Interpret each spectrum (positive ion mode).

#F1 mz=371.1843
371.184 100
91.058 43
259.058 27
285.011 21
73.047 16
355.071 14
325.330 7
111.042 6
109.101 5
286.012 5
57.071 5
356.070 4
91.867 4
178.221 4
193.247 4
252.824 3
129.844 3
Unassigned. Observed at 7.2 min.

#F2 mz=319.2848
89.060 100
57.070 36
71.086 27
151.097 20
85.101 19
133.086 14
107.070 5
[M+H]+, C18H38O4, CCCCCCCCCCCCOCCOCCOCCO, Triethylene Glycol Monododecyl Ether [level 2] Branching and double-bond position are not determined by this spectrum. Observed at 7.2 min.

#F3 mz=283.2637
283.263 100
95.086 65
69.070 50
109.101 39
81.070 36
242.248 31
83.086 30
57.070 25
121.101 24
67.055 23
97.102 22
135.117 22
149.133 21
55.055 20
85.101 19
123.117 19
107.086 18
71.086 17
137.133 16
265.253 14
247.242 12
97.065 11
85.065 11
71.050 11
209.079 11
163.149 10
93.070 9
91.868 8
Fragments: 109.101 C8H13+, 95.086 C7H11+, 69.070 C5H9+. Likely formula C18H34O2 ([M+H]+, ion C18H35O2+). Observed at 7.2 min.

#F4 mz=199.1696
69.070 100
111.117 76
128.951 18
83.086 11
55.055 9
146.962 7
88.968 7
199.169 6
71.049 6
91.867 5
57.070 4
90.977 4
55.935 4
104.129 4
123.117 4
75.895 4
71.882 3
Composition C12H23O2+; not identified further. Observed at 7.2 min.

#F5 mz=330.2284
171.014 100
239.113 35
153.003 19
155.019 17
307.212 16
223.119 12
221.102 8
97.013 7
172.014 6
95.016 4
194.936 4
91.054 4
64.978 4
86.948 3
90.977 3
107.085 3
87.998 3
No annotation. Observed at 7.2 min.

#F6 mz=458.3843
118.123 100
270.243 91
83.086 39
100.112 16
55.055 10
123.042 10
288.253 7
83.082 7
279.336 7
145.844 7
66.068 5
Fragments: 288.253 C16H34NO3+, 270.243 C16H32NO2+, 118.123 C6H16NO+, 100.112 C6H14N+, 83.086 C6H11+, 55.055 C4H7+. Likely formula C26H51NO5 ([M+H]+, ion C26H52NO5+). Observed at 7.4 min.

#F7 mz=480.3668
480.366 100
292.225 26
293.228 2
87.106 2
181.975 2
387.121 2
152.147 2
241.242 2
Likely formula C26H51NO5 ([M+Na]+, ion C26H51NNaO5+). Class: Fatty Acyls. Another ion of the same compound would help confirm this. Observed at 7.4 min.

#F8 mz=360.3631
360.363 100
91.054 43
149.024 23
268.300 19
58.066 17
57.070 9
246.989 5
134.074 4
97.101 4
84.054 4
Cetalkonium, CCCCCCCCCCCCCCCC[N+](C)(C)Cc1ccccc1 or a close isomer (C25H46N, [M]+). Class: Benzene and substituted derivatives. Observed at 7.5 min.
Possible structures for C25H46N [M]+ (probability): 92% Cetalkonium, CCCCCCCCCCCCCCCC[N+](C)(C)Cc1ccccc1; 8% none of these

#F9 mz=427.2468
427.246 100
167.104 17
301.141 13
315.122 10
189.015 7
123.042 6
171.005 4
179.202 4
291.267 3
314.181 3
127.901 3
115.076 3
Peaks explained: 301.141 C16H22NaO4+, 189.015 C8H6NaO4+, 167.104 C8H16NaO2+, 123.042 C5H8NaO2+, 115.076 C6H11O2+. Likely formula C24H36O5 ([M+Na]+, ion C24H36NaO5+). Observed at 7.8 min.
Possible structures for C24H36O5 [M+Na]+ (probability): 8% CCCCC(CC)COC(=O)c1ccccc1C(=O)OCC(CC)CCC(C)=O (in silico); 5% 2-O-octanoyl 1-O-octyl benzene-1,2-dicarboxylate, CCCCCCCCOC(=O)c1ccccc1C(=O)OC(=O)CCCCCCC; 87% none of these

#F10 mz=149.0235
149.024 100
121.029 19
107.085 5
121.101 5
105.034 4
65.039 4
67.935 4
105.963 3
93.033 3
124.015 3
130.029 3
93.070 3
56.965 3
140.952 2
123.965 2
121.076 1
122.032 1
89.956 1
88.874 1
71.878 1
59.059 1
Assigned ions: 121.029 C7H5O2+, 105.034 C7H5O+, 65.039 C5H5+. Composition C8H5O3+; not identified further. Observed at 7.8 min.

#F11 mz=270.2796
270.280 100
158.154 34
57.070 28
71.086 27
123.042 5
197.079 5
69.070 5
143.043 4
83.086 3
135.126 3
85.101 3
Likely formula C17H35NO ([M+H]+, ion C17H36NO+). Observed at 7.8 min.
Possible structures for C17H35NO [M+H]+ (probability): 28% N,N-bis(2-ethylhexyl)formamide, CCCCC(CC)CN(C=O)CC(CC)CCCC; 6% N,N-dioctylformamide, CCCCCCCCN(C=O)CCCCCCCC; 4% N-octylnonanamide, CCCCCCCCNC(=O)CCCCCCCC; 62% none of these

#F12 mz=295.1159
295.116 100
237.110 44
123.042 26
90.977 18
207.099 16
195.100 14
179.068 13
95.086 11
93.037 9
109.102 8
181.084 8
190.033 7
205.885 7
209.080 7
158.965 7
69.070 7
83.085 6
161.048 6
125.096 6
Composition C13H20NaO6+; not identified further. Observed at 8.3 min.

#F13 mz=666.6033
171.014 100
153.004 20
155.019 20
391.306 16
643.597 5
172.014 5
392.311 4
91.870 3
Unknown. Observed at 8.6 min.

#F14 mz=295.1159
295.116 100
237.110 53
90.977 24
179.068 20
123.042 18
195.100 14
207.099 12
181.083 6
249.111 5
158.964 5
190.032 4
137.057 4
Assigned ions: 237.110 C11H18NaO4+, 195.100 C9H16NaO3+, 179.068 C8H12NaO3+, 123.042 C5H8NaO2+. Composition C13H20NaO6+; not identified further. Observed at 9.0 min.

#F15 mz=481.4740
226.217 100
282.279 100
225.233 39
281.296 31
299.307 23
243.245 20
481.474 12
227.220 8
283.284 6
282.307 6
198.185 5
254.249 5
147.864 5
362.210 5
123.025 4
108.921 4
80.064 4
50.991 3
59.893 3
Main product ions: 282.279 C18H36NO+, 226.217 C14H28NO+. Likely formula C30H60N2O2 ([M+H]+, ion C30H61N2O2+). Observed at 9.8 min.
Possible structures for C30H60N2O2 [M+H]+ (probability): 18% CCCCCCCCCCCCCCCC(=O)NCCNC(=O)CCCCCCCCCCC (in silico); 82% none of these

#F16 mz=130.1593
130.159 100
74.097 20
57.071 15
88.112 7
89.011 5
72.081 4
Composition C8H20N+; not identified further. Observed at 10.3 min.

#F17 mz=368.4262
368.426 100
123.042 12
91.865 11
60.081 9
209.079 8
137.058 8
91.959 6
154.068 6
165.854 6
No annotation. Observed at 10.3 min.

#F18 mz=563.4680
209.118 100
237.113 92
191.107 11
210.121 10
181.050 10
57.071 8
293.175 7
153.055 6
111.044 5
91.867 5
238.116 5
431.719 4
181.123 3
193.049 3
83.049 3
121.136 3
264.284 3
Likely formula C35H62O5 ([M+H]+, ion C35H63O5+). Observed at 10.4 min.

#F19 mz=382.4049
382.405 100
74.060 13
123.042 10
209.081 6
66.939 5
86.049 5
Unassigned. Observed at 10.8 min.

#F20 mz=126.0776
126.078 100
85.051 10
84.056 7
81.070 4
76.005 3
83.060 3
Composition C4H8N5+; not identified further. Class: Triazines. Observed at 11.2 min.

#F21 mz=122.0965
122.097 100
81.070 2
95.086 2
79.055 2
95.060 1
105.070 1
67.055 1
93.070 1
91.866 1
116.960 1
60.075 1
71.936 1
Composition C8H12N+; not identified further. Observed at 11.6 min.

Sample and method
MS platform: Q Exactive
Study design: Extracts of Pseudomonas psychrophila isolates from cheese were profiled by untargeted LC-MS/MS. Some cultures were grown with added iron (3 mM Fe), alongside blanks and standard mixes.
Method: C18 RP, positive, Q Exactive
Run type: blank
Data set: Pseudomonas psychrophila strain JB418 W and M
Tags: bacteria, cheese culture
